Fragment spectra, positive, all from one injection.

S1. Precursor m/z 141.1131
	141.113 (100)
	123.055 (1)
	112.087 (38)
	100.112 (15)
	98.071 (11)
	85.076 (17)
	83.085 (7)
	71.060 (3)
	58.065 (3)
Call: Methenamine, C6H12N4, [M+H]+, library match (level 2). SMILES C1N2CN3CN1CN(C2)C3. Eluted at 626 s.
Assigned peaks: 58.065: C3H8N+; 71.060: C3H7N2+; 85.076: C4H9N2+; 98.071: C4H8N3+; 112.087: C5H10N3+; 141.113: C6H13N4+ precursor

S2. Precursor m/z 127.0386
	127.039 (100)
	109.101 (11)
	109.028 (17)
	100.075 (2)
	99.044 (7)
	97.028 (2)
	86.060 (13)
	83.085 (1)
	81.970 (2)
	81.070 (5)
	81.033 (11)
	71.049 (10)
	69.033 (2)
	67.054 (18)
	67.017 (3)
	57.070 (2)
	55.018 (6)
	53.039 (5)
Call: Ion formula C6H7O3+; adduct and structure open. Eluted at 624 s.
Assigned peaks: 53.039: C4H5+; 55.018: C3H3O+; 67.017: C4H3O+; 69.033: C4H5O+; 71.049: C4H7O+; 81.033: C5H5O+; 97.028: C5H5O2+; 99.044: C5H7O2+; 109.028: C6H5O2+; 127.039: C6H7O3+ precursor

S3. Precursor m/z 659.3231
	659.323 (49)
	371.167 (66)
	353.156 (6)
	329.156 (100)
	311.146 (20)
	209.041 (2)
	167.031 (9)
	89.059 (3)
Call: Likely formula C30H52O14 ([M+Na]+, ion C30H52NaO14+). Eluted at 625 s.
Assigned peaks: 167.031: C6H8NaO4+; 311.146: C14H24NaO6+; 329.156: C14H26NaO7+; 353.156: C16H26NaO7+; 371.167: C16H28NaO8+; 659.323: C30H52NaO14+ precursor

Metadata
Sample origin: Nicotiana benthamiana
Mass spectrometer: Q Exactive
Preparation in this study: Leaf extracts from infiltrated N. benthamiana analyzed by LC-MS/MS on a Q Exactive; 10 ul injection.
Sample: material: leaf; treatment: cinnamic acid-d6 injection; genotype: expressing PmSPS1, PmSPS2 and PmOMT4
Data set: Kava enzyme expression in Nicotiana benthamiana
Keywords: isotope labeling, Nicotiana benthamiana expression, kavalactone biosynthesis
